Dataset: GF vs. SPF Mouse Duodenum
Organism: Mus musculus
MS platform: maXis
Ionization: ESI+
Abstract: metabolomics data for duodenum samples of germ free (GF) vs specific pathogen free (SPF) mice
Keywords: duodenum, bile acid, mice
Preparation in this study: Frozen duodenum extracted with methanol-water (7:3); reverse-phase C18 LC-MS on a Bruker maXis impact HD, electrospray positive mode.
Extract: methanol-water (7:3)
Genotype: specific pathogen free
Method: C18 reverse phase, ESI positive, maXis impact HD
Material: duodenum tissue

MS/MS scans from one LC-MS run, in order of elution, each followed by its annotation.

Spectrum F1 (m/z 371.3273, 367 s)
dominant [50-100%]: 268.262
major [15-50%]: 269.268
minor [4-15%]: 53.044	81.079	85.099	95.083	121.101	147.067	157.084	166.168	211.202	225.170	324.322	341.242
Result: Composition C21H43N2O3+; not identified further.
Peak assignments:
  121.101 C9H13+
  268.262 C17H34NO+ loss of C4H9NO2

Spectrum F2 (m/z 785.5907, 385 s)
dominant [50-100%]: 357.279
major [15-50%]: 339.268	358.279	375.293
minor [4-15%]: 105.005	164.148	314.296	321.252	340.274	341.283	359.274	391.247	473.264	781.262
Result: Composition C48H81O8+; not identified further.
Peak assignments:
  314.296 C23H38+•
  339.268 C24H35O+
  341.283 C24H37O+
  357.279 C24H37O2+
  359.274 C27H35+
  391.247 C23H35O5+

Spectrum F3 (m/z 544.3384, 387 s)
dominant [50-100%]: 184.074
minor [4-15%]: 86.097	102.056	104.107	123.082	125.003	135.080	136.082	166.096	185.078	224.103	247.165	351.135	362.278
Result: Lipid: LPC 20:4 (C28H50NO7P, [M+H]+).
Peak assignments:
  86.097 C5H12N+
  104.107 C5H14NO+
  135.080 C9H11O+
  184.074 C5H15NO4P+
